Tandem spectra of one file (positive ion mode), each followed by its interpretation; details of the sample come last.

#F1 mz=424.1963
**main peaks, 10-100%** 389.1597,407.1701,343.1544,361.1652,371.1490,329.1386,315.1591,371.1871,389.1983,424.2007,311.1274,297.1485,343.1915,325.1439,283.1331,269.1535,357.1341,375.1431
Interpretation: Ion C21H30NO8+, likely [M+NH4]+ of C21H26O8; structure open. Elutes at 371 s.
Fragment ions: 424.2007 = precursor; 407.1701 = C21H27O8+ (loss of NH3); 389.1597 = C21H25O7+ (loss of H2O + NH3); 375.1431 = C20H23O7+ (loss of CH7NO); 371.1490 = C21H23O6+ (loss of 2 H2O + NH3); 361.1652 = C20H25O6+ (loss of CH5NO2); 357.1341 = C20H21O6+ (loss of CH9NO2); 343.1544 = C20H23O5+ (loss of CH7NO3); 329.1386 = C19H21O5+ (loss of C2H9NO3); 325.1439 = C20H21O4+ (loss of CH9NO4); 315.1591 = C19H23O4+ (loss of C2H7NO4); 311.1274 = C19H19O4+ (loss of C2H11NO4); 297.1485 = C19H21O3+ (loss of C2H9NO5); 283.1331 = C18H19O3+ (loss of C3H11NO5); 269.1535 = C18H21O2+ (loss of C3H9NO6)

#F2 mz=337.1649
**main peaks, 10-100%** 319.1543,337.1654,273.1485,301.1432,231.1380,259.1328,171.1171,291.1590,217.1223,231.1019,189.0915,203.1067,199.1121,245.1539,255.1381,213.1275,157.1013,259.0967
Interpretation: Ion C18H25O6+, likely [M+H]+ of C18H24O6; structure open. Elutes at 371 s.
Fragment ions: 337.1654 = precursor; 319.1543 = C18H23O5+ (loss of H2O); 301.1432 = C18H21O4+ (loss of 2 H2O); 291.1590 = C17H23O4+ (loss of CH2O2); 273.1485 = C17H21O3+ (loss of CH2O2 + H2O); 259.1328 = C16H19O3+ (loss of C2H6O3); 259.0967 = C15H15O4+ (loss of C3H10O2); 255.1381 = C17H19O2+ (loss of CH6O4); 245.1539 = C16H21O2+ (loss of C2H4O4); 231.1380 = C15H19O2+ (loss of C3H6O4); 231.1019 = C14H15O3+ (loss of C4H10O3); 217.1223 = C14H17O2+ (loss of C4H8O4); 213.1275 = C15H17O+ (loss of C3H8O5); 203.1067 = C13H15O2+ (loss of C5H10O4); 199.1121 = C14H15O+ (loss of C4H10O5); 189.0915 = C12H13O2+ (loss of C6H12O4); 171.1171 = C13H15+ (loss of C5H10O6); 157.1013 = C12H13+ (loss of C6H12O6)

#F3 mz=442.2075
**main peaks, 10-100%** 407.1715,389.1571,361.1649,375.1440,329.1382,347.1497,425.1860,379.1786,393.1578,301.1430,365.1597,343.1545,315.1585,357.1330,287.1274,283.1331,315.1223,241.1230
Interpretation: Ion C21H32NO9+, likely [M+NH4]+ of C21H28O9; structure open. Elutes at 372 s.
Fragment ions: 407.1715 = C21H27O8+ (loss of H2O + NH3); 375.1440 = C20H23O7+ (loss of CH9NO2); 365.1597 = C19H25O7+ (loss of C2H7NO2); 361.1649 = C20H25O6+ (loss of CH7NO3); 357.1330 = C20H21O6+ (loss of CH11NO3); 347.1497 = C19H23O6+ (loss of C2H9NO3); 343.1545 = C20H23O5+ (loss of CH9NO4); 329.1382 = C19H21O5+ (loss of C2H11NO4); 315.1585 = C19H23O4+ (loss of C2H9NO5); 315.1223 = C18H19O5+ (loss of C3H13NO4); 301.1430 = C18H21O4+ (loss of C3H11NO5); 283.1331 = C18H19O3+ (loss of C3H13NO6); 241.1230 = C16H17O2+

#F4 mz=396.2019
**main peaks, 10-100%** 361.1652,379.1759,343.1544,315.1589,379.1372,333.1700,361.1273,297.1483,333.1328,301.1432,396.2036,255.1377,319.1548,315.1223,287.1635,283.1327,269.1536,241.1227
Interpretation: Ion C20H30NO7+, likely [M+NH4]+ of C20H26O7; structure open. Elutes at 372 s.
Fragment ions: 396.2036 = precursor; 379.1759 = C20H27O7+ (loss of NH3); 361.1652 = C20H25O6+ (loss of H2O + NH3); 343.1544 = C20H23O5+ (loss of 2 H2O + NH3); 333.1700 = C19H25O5+ (loss of CH5NO2); 333.1328 = C18H21O6+ (loss of C2H9NO); 319.1548 = C18H23O5+ (loss of C2H7NO2); 315.1589 = C19H23O4+ (loss of CH7NO3); 315.1223 = C18H19O5+ (loss of C2H11NO2); 301.1432 = C18H21O4+ (loss of C2H9NO3); 297.1483 = C19H21O3+ (loss of CH9NO4); 287.1635 = C18H23O3+ (loss of C2H7NO4); 283.1327 = C18H19O3+ (loss of C2H11NO4); 269.1536 = C18H21O2+ (loss of C2H9NO5); 255.1377 = C17H19O2+ (loss of C3H11NO5)

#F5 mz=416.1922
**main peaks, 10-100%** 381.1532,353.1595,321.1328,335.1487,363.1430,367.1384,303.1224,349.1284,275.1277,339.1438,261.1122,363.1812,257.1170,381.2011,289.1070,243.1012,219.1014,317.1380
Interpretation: Ion formula C19H30NO9+; adduct and structure open. Elutes at 373 s.
Fragment ions: 381.1532 = C19H25O8+ (loss of H2O + NH3); 367.1384 = C18H23O8+ (loss of CH7NO); 363.1430 = C19H23O7+ (loss of 2 H2O + NH3); 353.1595 = C18H25O7+ (loss of CH5NO2); 349.1284 = C18H21O7+ (loss of CH9NO2); 339.1438 = C17H23O7+ (loss of C2H7NO2); 335.1487 = C18H23O6+ (loss of CH7NO3); 321.1328 = C17H21O6+ (loss of C2H9NO3); 317.1380 = C18H21O5+ (loss of CH9NO4); 303.1224 = C17H19O5+ (loss of C2H11NO4); 289.1070 = C16H17O5+ (loss of C3H13NO4); 275.1277 = C16H19O4+ (loss of C3H11NO5); 257.1170 = C16H17O3+ (loss of C3H13NO6); 219.1014 = C13H15O3+ (loss of C6H15NO6)

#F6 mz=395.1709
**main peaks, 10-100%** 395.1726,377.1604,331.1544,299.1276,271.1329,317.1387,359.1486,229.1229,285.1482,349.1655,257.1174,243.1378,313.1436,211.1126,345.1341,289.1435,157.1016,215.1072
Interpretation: Ion formula C20H27O8+; adduct and structure open. Elutes at 373 s.
Fragment ions: 395.1726 = precursor; 377.1604 = C20H25O7+ (loss of H2O); 359.1486 = C20H23O6+ (loss of 2 H2O); 349.1655 = C19H25O6+ (loss of CH2O2); 345.1341 = C19H21O6+ (loss of CH6O2); 331.1544 = C19H23O5+ (loss of CH2O2 + H2O); 317.1387 = C18H21O5+ (loss of C2H6O3); 313.1436 = C19H21O4+ (loss of CH6O4); 299.1276 = C18H19O4+ (loss of C2H8O4); 289.1435 = C17H21O4+ (loss of C3H6O4); 285.1482 = C18H21O3+ (loss of C2H6O5); 271.1329 = C17H19O3+ (loss of C3H8O5); 257.1174 = C16H17O3+ (loss of C4H10O5); 243.1378 = C16H19O2+ (loss of C4H8O6); 229.1229 = C15H17O2+ (loss of C5H10O6); 215.1072 = C14H15O2+ (loss of C6H12O6); 211.1126 = C15H15O+ (loss of C5H12O7); 157.1016 = C12H13+

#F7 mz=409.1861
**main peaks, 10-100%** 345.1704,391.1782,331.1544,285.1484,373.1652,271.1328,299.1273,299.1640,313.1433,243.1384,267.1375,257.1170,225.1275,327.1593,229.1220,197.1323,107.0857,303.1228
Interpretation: Ion C21H29O8+, likely [M+H]+ of C21H28O8; structure open. Elutes at 374 s.
Fragment ions: 373.1652 = C21H25O6+ (loss of 2 H2O); 345.1704 = C20H25O5+ (loss of CH2O2 + H2O); 331.1544 = C19H23O5+ (loss of C2H6O3); 327.1593 = C20H23O4+ (loss of CH6O4); 313.1433 = C19H21O4+ (loss of C2H8O4); 303.1228 = C17H19O5+ (loss of C4H10O3); 299.1640 = C19H23O3+ (loss of C2H6O5); 299.1273 = C18H19O4+ (loss of C3H10O4); 285.1484 = C18H21O3+ (loss of C3H8O5); 271.1328 = C17H19O3+ (loss of C4H10O5); 267.1375 = C18H19O2+ (loss of C3H10O6); 257.1170 = C16H17O3+ (loss of C5H12O5); 243.1384 = C16H19O2+ (loss of C5H10O6); 229.1220 = C15H17O2+ (loss of C6H12O6); 225.1275 = C16H17O+ (loss of C5H12O7); 197.1323 = C15H17+; 107.0857 = C8H11+

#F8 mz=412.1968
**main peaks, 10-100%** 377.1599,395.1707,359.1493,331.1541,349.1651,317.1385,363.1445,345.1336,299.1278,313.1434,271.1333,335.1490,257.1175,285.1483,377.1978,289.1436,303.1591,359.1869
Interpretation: Ion C20H30NO8+, likely [M+NH4]+ of C20H26O8; structure open. Elutes at 374 s.
Fragment ions: 395.1707 = C20H27O8+ (loss of NH3); 377.1599 = C20H25O7+ (loss of H2O + NH3); 363.1445 = C19H23O7+ (loss of CH7NO); 359.1493 = C20H23O6+ (loss of 2 H2O + NH3); 349.1651 = C19H25O6+ (loss of CH5NO2); 345.1336 = C19H21O6+ (loss of CH9NO2); 335.1490 = C18H23O6+ (loss of C2H7NO2); 331.1541 = C19H23O5+ (loss of CH7NO3); 317.1385 = C18H21O5+ (loss of C2H9NO3); 313.1434 = C19H21O4+ (loss of CH9NO4); 303.1591 = C18H23O4+ (loss of C2H7NO4); 299.1278 = C18H19O4+ (loss of C2H11NO4); 289.1436 = C17H21O4+ (loss of C3H9NO4); 285.1483 = C18H21O3+ (loss of C2H9NO5); 271.1333 = C17H19O3+ (loss of C3H11NO5)

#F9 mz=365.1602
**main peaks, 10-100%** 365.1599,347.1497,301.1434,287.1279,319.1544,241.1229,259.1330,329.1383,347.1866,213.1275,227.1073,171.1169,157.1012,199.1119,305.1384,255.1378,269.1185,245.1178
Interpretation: Ion formula C19H25O7+; adduct and structure open. Elutes at 374 s.
Fragment ions: 365.1599 = precursor; 347.1497 = C19H23O6+ (loss of H2O); 329.1383 = C19H21O5+ (loss of 2 H2O); 319.1544 = C18H23O5+ (loss of CH2O2); 305.1384 = C17H21O5+ (loss of C2H4O2); 301.1434 = C18H21O4+ (loss of CH2O2 + H2O); 287.1279 = C17H19O4+ (loss of C2H6O3); 269.1185 = C17H17O3+ (loss of C2H8O4); 259.1330 = C16H19O3+ (loss of C3H6O4); 255.1378 = C17H19O2+ (loss of C2H6O5); 245.1178 = C15H17O3+ (loss of C4H8O4); 241.1229 = C16H17O2+ (loss of C3H8O5); 227.1073 = C15H15O2+ (loss of C4H10O5); 213.1275 = C15H17O+ (loss of C4H8O6); 199.1119 = C14H15O+ (loss of C5H10O6); 171.1169 = C13H15+ (loss of C6H10O7); 157.1012 = C12H13+

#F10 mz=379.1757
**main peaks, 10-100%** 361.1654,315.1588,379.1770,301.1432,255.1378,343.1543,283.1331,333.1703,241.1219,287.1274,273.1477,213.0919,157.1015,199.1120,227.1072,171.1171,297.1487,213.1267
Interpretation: Ion formula C20H27O7+; adduct and structure open. Elutes at 375 s.
Fragment ions: 379.1770 = precursor; 361.1654 = C20H25O6+ (loss of H2O); 343.1543 = C20H23O5+ (loss of 2 H2O); 333.1703 = C19H25O5+ (loss of CH2O2); 315.1588 = C19H23O4+ (loss of CH2O2 + H2O); 301.1432 = C18H21O4+ (loss of C2H6O3); 297.1487 = C19H21O3+ (loss of CH6O4); 287.1274 = C17H19O4+ (loss of C3H8O3); 283.1331 = C18H19O3+ (loss of C2H8O4); 273.1477 = C17H21O3+ (loss of C3H6O4); 255.1378 = C17H19O2+ (loss of C3H8O5); 241.1219 = C16H17O2+ (loss of C4H10O5); 227.1072 = C15H15O2+ (loss of C5H12O5); 213.1267 = C15H17O+ (loss of C5H10O6); 213.0919 = C14H13O2+ (loss of C6H14O5); 199.1120 = C14H15O+ (loss of C6H12O6); 171.1171 = C13H15+; 157.1015 = C12H13+

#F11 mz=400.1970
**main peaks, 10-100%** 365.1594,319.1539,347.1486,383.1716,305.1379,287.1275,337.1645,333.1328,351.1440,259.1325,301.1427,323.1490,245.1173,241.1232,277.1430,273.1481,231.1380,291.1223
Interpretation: Ion C19H30NO8+, likely [M+NH4]+ of C19H26O8; structure open. Elutes at 376 s.
Fragment ions: 383.1716 = C19H27O8+ (loss of NH3); 365.1594 = C19H25O7+ (loss of H2O + NH3); 351.1440 = C18H23O7+ (loss of CH7NO); 347.1486 = C19H23O6+ (loss of 2 H2O + NH3); 337.1645 = C18H25O6+ (loss of CH5NO2); 333.1328 = C18H21O6+ (loss of CH9NO2); 323.1490 = C17H23O6+ (loss of C2H7NO2); 319.1539 = C18H23O5+ (loss of CH7NO3); 305.1379 = C17H21O5+ (loss of C2H9NO3); 301.1427 = C18H21O4+ (loss of CH9NO4); 291.1223 = C16H19O5+ (loss of C3H11NO3); 287.1275 = C17H19O4+ (loss of C2H11NO4); 277.1430 = C16H21O4+ (loss of C3H9NO4); 273.1481 = C17H21O3+ (loss of C2H9NO5); 259.1325 = C16H19O3+ (loss of C3H11NO5); 241.1232 = C16H17O2+ (loss of C3H13NO6); 231.1380 = C15H19O2+ (loss of C4H11NO6)

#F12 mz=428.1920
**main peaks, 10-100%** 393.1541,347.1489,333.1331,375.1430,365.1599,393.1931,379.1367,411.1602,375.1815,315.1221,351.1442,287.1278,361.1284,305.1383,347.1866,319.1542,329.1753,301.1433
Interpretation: Ion C20H30NO9+, likely [M+NH4]+ of C20H26O9; structure open. Elutes at 376 s.
Fragment ions: 393.1541 = C20H25O8+ (loss of H2O + NH3); 375.1430 = C20H23O7+ (loss of 2 H2O + NH3); 365.1599 = C19H25O7+ (loss of CH5NO2); 361.1284 = C19H21O7+ (loss of CH9NO2); 351.1442 = C18H23O7+ (loss of C2H7NO2); 347.1489 = C19H23O6+ (loss of CH7NO3); 333.1331 = C18H21O6+ (loss of C2H9NO3); 319.1542 = C18H23O5+ (loss of C2H7NO4); 315.1221 = C18H19O5+ (loss of C2H11NO4); 305.1383 = C17H21O5+ (loss of C3H9NO4); 301.1433 = C18H21O4+ (loss of C2H9NO5); 287.1278 = C17H19O4+ (loss of C3H11NO5)

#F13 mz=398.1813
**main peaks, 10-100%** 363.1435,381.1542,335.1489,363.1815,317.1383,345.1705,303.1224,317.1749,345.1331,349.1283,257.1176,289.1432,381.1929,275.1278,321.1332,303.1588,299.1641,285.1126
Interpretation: Ion C19H28NO8+, likely [M+NH4]+ of C19H24O8; structure open. Elutes at 377 s.
Fragment ions: 381.1542 = C19H25O8+ (loss of NH3); 363.1435 = C19H23O7+ (loss of H2O + NH3); 349.1283 = C18H21O7+ (loss of CH7NO); 345.1331 = C19H21O6+ (loss of 2 H2O + NH3); 335.1489 = C18H23O6+ (loss of CH5NO2); 321.1332 = C17H21O6+ (loss of C2H7NO2); 317.1383 = C18H21O5+ (loss of CH7NO3); 303.1588 = C18H23O4+ (loss of CH5NO4); 303.1224 = C17H19O5+ (loss of C2H9NO3); 289.1432 = C17H21O4+ (loss of C2H7NO4); 285.1126 = C17H17O4+ (loss of C2H11NO4); 275.1278 = C16H19O4+ (loss of C3H9NO4); 257.1176 = C16H17O3+ (loss of C3H11NO5)

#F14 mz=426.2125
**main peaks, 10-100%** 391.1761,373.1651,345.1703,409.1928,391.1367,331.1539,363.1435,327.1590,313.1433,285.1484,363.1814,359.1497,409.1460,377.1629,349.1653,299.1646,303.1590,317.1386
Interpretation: Ion C21H32NO8+, likely [M+NH4]+ of C21H28O8; structure open. Elutes at 377 s.
Fragment ions: 391.1761 = C21H27O7+ (loss of H2O + NH3); 373.1651 = C21H25O6+ (loss of 2 H2O + NH3); 363.1814 = C20H27O6+ (loss of CH5NO2); 363.1435 = C19H23O7+ (loss of C2H9NO); 359.1497 = C20H23O6+ (loss of CH9NO2); 349.1653 = C19H25O6+ (loss of C2H7NO2); 345.1703 = C20H25O5+ (loss of CH7NO3); 331.1539 = C19H23O5+ (loss of C2H9NO3); 327.1590 = C20H23O4+ (loss of CH9NO4); 317.1386 = C18H21O5+ (loss of C3H11NO3); 313.1433 = C19H21O4+ (loss of C2H11NO4); 303.1590 = C18H23O4+ (loss of C3H9NO4); 299.1646 = C19H23O3+ (loss of C2H9NO5); 285.1484 = C18H21O3+ (loss of C3H11NO5)

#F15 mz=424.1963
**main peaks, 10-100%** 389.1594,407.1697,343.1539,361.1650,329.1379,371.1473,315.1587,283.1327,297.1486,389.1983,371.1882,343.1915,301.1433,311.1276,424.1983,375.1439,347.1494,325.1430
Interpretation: Ion C21H30NO8+, likely [M+NH4]+ of C21H26O8; structure open. Elutes at 377 s.
Fragment ions: 424.1983 = precursor; 407.1697 = C21H27O8+ (loss of NH3); 389.1594 = C21H25O7+ (loss of H2O + NH3); 375.1439 = C20H23O7+ (loss of CH7NO); 361.1650 = C20H25O6+ (loss of CH5NO2); 347.1494 = C19H23O6+ (loss of C2H7NO2); 343.1539 = C20H23O5+ (loss of CH7NO3); 329.1379 = C19H21O5+ (loss of C2H9NO3); 325.1430 = C20H21O4+ (loss of CH9NO4); 315.1587 = C19H23O4+ (loss of C2H7NO4); 311.1276 = C19H19O4+ (loss of C2H11NO4); 301.1433 = C18H21O4+ (loss of C3H9NO4); 297.1486 = C19H21O3+ (loss of C2H9NO5); 283.1327 = C18H19O3+ (loss of C3H11NO5)

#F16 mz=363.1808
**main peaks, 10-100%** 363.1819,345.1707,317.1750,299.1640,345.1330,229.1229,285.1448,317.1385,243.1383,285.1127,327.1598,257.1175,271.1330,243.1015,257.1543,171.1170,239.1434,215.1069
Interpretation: Ion formula C20H27O6+; adduct and structure open. Elutes at 378 s.
Fragment ions: 363.1819 = precursor; 345.1707 = C20H25O5+ (loss of H2O); 327.1598 = C20H23O4+ (loss of 2 H2O); 317.1750 = C19H25O4+ (loss of CH2O2); 317.1385 = C18H21O5+ (loss of C2H6O); 299.1640 = C19H23O3+ (loss of CH2O2 + H2O); 285.1127 = C17H17O4+ (loss of C3H10O2); 271.1330 = C17H19O3+ (loss of C3H8O3); 257.1543 = C17H21O2+ (loss of C3H6O4); 257.1175 = C16H17O3+ (loss of C4H10O3); 243.1383 = C16H19O2+ (loss of C4H8O4); 243.1015 = C15H15O3+ (loss of C5H12O3); 239.1434 = C17H19O+ (loss of C3H8O5); 229.1229 = C15H17O2+ (loss of C5H10O4); 215.1069 = C14H15O2+ (loss of C6H12O4); 171.1170 = C13H15+ (loss of C7H12O6)

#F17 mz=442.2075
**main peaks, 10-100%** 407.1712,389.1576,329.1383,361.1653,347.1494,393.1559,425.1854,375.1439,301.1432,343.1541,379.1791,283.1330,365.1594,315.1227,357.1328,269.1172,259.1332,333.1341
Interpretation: Ion C21H32NO9+, likely [M+NH4]+ of C21H28O9; structure open. Elutes at 378 s.
Fragment ions: 407.1712 = C21H27O8+ (loss of H2O + NH3); 393.1559 = C20H25O8+ (loss of CH7NO); 375.1439 = C20H23O7+ (loss of CH9NO2); 365.1594 = C19H25O7+ (loss of C2H7NO2); 361.1653 = C20H25O6+ (loss of CH7NO3); 357.1328 = C20H21O6+ (loss of CH11NO3); 347.1494 = C19H23O6+ (loss of C2H9NO3); 343.1541 = C20H23O5+ (loss of CH9NO4); 333.1341 = C18H21O6+ (loss of C3H11NO3); 329.1383 = C19H21O5+ (loss of C2H11NO4); 315.1227 = C18H19O5+ (loss of C3H13NO4); 301.1432 = C18H21O4+ (loss of C3H11NO5); 283.1330 = C18H19O3+ (loss of C3H13NO6); 259.1332 = C16H19O3+ (loss of C5H13NO6)

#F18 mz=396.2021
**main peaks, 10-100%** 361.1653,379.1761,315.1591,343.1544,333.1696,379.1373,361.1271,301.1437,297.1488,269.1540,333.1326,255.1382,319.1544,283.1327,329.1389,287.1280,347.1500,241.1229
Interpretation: Ion C20H30NO7+, likely [M+NH4]+ of C20H26O7; structure open. Elutes at 378 s.
Fragment ions: 379.1761 = C20H27O7+ (loss of NH3); 361.1653 = C20H25O6+ (loss of H2O + NH3); 347.1500 = C19H23O6+ (loss of CH7NO); 343.1544 = C20H23O5+ (loss of 2 H2O + NH3); 333.1696 = C19H25O5+ (loss of CH5NO2); 333.1326 = C18H21O6+ (loss of C2H9NO); 329.1389 = C19H21O5+ (loss of CH9NO2); 319.1544 = C18H23O5+ (loss of C2H7NO2); 315.1591 = C19H23O4+ (loss of CH7NO3); 301.1437 = C18H21O4+ (loss of C2H9NO3); 297.1488 = C19H21O3+ (loss of CH9NO4); 287.1280 = C17H19O4+ (loss of C3H11NO3); 283.1327 = C18H19O3+ (loss of C2H11NO4); 269.1540 = C18H21O2+ (loss of C2H9NO5); 255.1382 = C17H19O2+ (loss of C3H11NO5)

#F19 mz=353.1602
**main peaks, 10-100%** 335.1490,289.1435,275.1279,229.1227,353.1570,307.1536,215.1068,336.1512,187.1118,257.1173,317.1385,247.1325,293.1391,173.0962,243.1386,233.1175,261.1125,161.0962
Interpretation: Unknown. Elutes at 379 s.

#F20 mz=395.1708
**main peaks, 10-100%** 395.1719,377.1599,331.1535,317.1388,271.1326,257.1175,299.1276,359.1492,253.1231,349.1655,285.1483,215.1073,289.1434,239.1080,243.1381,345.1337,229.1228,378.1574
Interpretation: Ion formula C20H27O8+; adduct and structure open. Elutes at 379 s.
Fragment ions: 395.1719 = precursor; 377.1599 = C20H25O7+ (loss of H2O); 359.1492 = C20H23O6+ (loss of 2 H2O); 349.1655 = C19H25O6+ (loss of CH2O2); 345.1337 = C19H21O6+ (loss of CH6O2); 331.1535 = C19H23O5+ (loss of CH2O2 + H2O); 317.1388 = C18H21O5+ (loss of C2H6O3); 299.1276 = C18H19O4+ (loss of C2H8O4); 289.1434 = C17H21O4+ (loss of C3H6O4); 285.1483 = C18H21O3+ (loss of C2H6O5); 271.1326 = C17H19O3+ (loss of C3H8O5); 257.1175 = C16H17O3+ (loss of C4H10O5); 253.1231 = C17H17O2+ (loss of C3H10O6); 243.1381 = C16H19O2+ (loss of C4H8O6); 229.1228 = C15H17O2+ (loss of C5H10O6); 215.1073 = C14H15O2+ (loss of C6H12O6)

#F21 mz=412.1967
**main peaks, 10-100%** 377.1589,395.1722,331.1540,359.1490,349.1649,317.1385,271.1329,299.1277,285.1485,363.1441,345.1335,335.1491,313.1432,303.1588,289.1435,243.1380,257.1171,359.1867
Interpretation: Ion C20H30NO8+, likely [M+NH4]+ of C20H26O8; structure open. Elutes at 380 s.
Fragment ions: 377.1589 = C20H25O7+ (loss of H2O + NH3); 363.1441 = C19H23O7+ (loss of CH7NO); 359.1490 = C20H23O6+ (loss of 2 H2O + NH3); 349.1649 = C19H25O6+ (loss of CH5NO2); 345.1335 = C19H21O6+ (loss of CH9NO2); 335.1491 = C18H23O6+ (loss of C2H7NO2); 331.1540 = C19H23O5+ (loss of CH7NO3); 317.1385 = C18H21O5+ (loss of C2H9NO3); 313.1432 = C19H21O4+ (loss of CH9NO4); 303.1588 = C18H23O4+ (loss of C2H7NO4); 299.1277 = C18H19O4+ (loss of C2H11NO4); 289.1435 = C17H21O4+ (loss of C3H9NO4); 285.1485 = C18H21O3+ (loss of C2H9NO5); 271.1329 = C17H19O3+ (loss of C3H11NO5); 243.1380 = C16H19O2+ (loss of C4H11NO6)

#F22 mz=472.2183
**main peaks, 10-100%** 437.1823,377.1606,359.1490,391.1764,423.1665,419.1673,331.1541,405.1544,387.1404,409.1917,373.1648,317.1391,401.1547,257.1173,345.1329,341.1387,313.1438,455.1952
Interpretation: Ion C22H34NO10+, likely [M+NH4]+ of C22H30O10; structure open. Elutes at 381 s.
Fragment ions: 437.1823 = C22H29O9+ (loss of H2O + NH3); 423.1665 = C21H27O9+ (loss of CH7NO); 405.1544 = C21H25O8+ (loss of CH9NO2); 391.1764 = C21H27O7+ (loss of CH7NO3); 377.1606 = C20H25O7+ (loss of C2H9NO3); 373.1648 = C21H25O6+ (loss of CH9NO4); 359.1490 = C20H23O6+ (loss of C2H11NO4); 345.1329 = C19H21O6+ (loss of C3H13NO4); 341.1387 = C20H21O5+ (loss of C2H13NO5); 331.1541 = C19H23O5+ (loss of C3H11NO5); 313.1438 = C19H21O4+ (loss of C3H13NO6); 257.1173 = C16H17O3+

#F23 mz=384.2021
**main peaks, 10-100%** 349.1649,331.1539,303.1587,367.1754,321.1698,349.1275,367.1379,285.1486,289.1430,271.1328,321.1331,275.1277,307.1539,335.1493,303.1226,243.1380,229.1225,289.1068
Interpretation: Ion C19H30NO7+, likely [M+NH4]+ of C19H26O7; structure open. Elutes at 381 s.
Fragment ions: 367.1754 = C19H27O7+ (loss of NH3); 349.1649 = C19H25O6+ (loss of H2O + NH3); 335.1493 = C18H23O6+ (loss of CH7NO); 331.1539 = C19H23O5+ (loss of 2 H2O + NH3); 321.1698 = C18H25O5+ (loss of CH5NO2); 321.1331 = C17H21O6+ (loss of C2H9NO); 307.1539 = C17H23O5+ (loss of C2H7NO2); 303.1587 = C18H23O4+ (loss of CH7NO3); 303.1226 = C17H19O5+ (loss of C2H11NO2); 289.1430 = C17H21O4+ (loss of C2H9NO3); 289.1068 = C16H17O5+ (loss of C3H13NO2); 285.1486 = C18H21O3+ (loss of CH9NO4); 275.1277 = C16H19O4+ (loss of C3H11NO3); 271.1328 = C17H19O3+ (loss of C2H11NO4); 243.1380 = C16H19O2+ (loss of C3H11NO5)

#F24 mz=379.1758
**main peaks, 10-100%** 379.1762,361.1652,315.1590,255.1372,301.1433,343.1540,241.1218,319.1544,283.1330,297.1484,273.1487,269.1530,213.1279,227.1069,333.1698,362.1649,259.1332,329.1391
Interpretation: Ion formula C20H27O7+; adduct and structure open. Elutes at 382 s.
Fragment ions: 379.1762 = precursor; 361.1652 = C20H25O6+ (loss of H2O); 343.1540 = C20H23O5+ (loss of 2 H2O); 333.1698 = C19H25O5+ (loss of CH2O2); 329.1391 = C19H21O5+ (loss of CH6O2); 319.1544 = C18H23O5+ (loss of C2H4O2); 315.1590 = C19H23O4+ (loss of CH2O2 + H2O); 301.1433 = C18H21O4+ (loss of C2H6O3); 297.1484 = C19H21O3+ (loss of CH6O4); 283.1330 = C18H19O3+ (loss of C2H8O4); 273.1487 = C17H21O3+ (loss of C3H6O4); 269.1530 = C18H21O2+ (loss of C2H6O5); 259.1332 = C16H19O3+ (loss of C4H8O4); 255.1372 = C17H19O2+ (loss of C3H8O5); 241.1218 = C16H17O2+ (loss of C4H10O5); 227.1069 = C15H15O2+ (loss of C5H12O5); 213.1279 = C15H17O+ (loss of C5H10O6)

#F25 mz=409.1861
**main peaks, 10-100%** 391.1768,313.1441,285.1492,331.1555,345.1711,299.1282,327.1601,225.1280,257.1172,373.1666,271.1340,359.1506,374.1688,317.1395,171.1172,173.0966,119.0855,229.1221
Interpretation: No annotation. Elutes at 382 s.

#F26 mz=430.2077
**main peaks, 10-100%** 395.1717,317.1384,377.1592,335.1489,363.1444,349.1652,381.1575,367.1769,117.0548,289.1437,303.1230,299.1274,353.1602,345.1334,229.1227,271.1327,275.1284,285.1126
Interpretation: Ion C20H32NO9+, likely [M+NH4]+ of C20H28O9; structure open. Elutes at 382 s.
Fragment ions: 395.1717 = C20H27O8+ (loss of H2O + NH3); 377.1592 = C20H25O7+ (loss of 2 H2O + NH3); 363.1444 = C19H23O7+ (loss of CH9NO2); 353.1602 = C18H25O7+ (loss of C2H7NO2); 349.1652 = C19H25O6+ (loss of CH7NO3); 345.1334 = C19H21O6+ (loss of CH11NO3); 335.1489 = C18H23O6+ (loss of C2H9NO3); 317.1384 = C18H21O5+ (loss of C2H11NO4); 303.1230 = C17H19O5+ (loss of C3H13NO4); 299.1274 = C18H19O4+ (loss of C2H13NO5); 289.1437 = C17H21O4+ (loss of C3H11NO5); 285.1126 = C17H17O4+ (loss of C3H15NO5); 271.1327 = C17H19O3+ (loss of C3H13NO6); 229.1227 = C15H17O2+; 117.0548 = C5H9O3+

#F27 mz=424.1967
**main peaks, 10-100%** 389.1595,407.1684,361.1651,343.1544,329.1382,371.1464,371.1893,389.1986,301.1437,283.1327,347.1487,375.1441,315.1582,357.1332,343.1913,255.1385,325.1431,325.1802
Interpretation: Ion C21H30NO8+, likely [M+NH4]+ of C21H26O8; structure open. Elutes at 384 s.
Fragment ions: 389.1595 = C21H25O7+ (loss of H2O + NH3); 375.1441 = C20H23O7+ (loss of CH7NO); 361.1651 = C20H25O6+ (loss of CH5NO2); 357.1332 = C20H21O6+ (loss of CH9NO2); 347.1487 = C19H23O6+ (loss of C2H7NO2); 343.1544 = C20H23O5+ (loss of CH7NO3); 329.1382 = C19H21O5+ (loss of C2H9NO3); 325.1431 = C20H21O4+ (loss of CH9NO4); 315.1582 = C19H23O4+ (loss of C2H7NO4); 301.1437 = C18H21O4+ (loss of C3H9NO4); 283.1327 = C18H19O3+ (loss of C3H11NO5); 255.1385 = C17H19O2+ (loss of C4H11NO6)

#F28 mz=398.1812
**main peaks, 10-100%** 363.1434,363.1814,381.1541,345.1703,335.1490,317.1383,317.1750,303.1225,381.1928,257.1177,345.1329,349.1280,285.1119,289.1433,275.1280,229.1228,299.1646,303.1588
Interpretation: Ion C19H28NO8+, likely [M+NH4]+ of C19H24O8; structure open. Elutes at 384 s.
Fragment ions: 381.1541 = C19H25O8+ (loss of NH3); 363.1434 = C19H23O7+ (loss of H2O + NH3); 349.1280 = C18H21O7+ (loss of CH7NO); 345.1329 = C19H21O6+ (loss of 2 H2O + NH3); 335.1490 = C18H23O6+ (loss of CH5NO2); 317.1383 = C18H21O5+ (loss of CH7NO3); 303.1588 = C18H23O4+ (loss of CH5NO4); 303.1225 = C17H19O5+ (loss of C2H9NO3); 289.1433 = C17H21O4+ (loss of C2H7NO4); 285.1119 = C17H17O4+ (loss of C2H11NO4); 275.1280 = C16H19O4+ (loss of C3H9NO4); 257.1177 = C16H17O3+ (loss of C3H11NO5); 229.1228 = C15H17O2+ (loss of C4H11NO6)

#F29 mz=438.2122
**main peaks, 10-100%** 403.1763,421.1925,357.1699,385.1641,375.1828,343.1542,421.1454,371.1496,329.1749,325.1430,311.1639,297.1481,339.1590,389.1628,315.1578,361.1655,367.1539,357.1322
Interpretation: Ion C22H32NO8+, likely [M+NH4]+ of C22H28O8; structure open. Elutes at 385 s.
Fragment ions: 403.1763 = C22H27O7+ (loss of H2O + NH3); 385.1641 = C22H25O6+ (loss of 2 H2O + NH3); 371.1496 = C21H23O6+ (loss of CH9NO2); 367.1539 = C22H23O5+ (loss of H9NO3); 361.1655 = C20H25O6+ (loss of C2H7NO2); 357.1699 = C21H25O5+ (loss of CH7NO3); 357.1322 = C20H21O6+ (loss of C2H11NO2); 343.1542 = C20H23O5+ (loss of C2H9NO3); 339.1590 = C21H23O4+ (loss of CH9NO4); 329.1749 = C20H25O4+ (loss of C2H7NO4); 325.1430 = C20H21O4+ (loss of C2H11NO4); 311.1639 = C20H23O3+ (loss of C2H9NO5); 297.1481 = C19H21O3+ (loss of C3H11NO5)

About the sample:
Source given for the study: environmental samples
Mass spectrometer: Q Exactive
Preparation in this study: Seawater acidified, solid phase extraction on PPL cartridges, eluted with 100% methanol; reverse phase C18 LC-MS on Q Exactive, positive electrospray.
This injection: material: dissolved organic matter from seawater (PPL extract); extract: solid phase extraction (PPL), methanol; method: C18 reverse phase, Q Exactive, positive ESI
Study: Lab ETNP 2017 and 2018
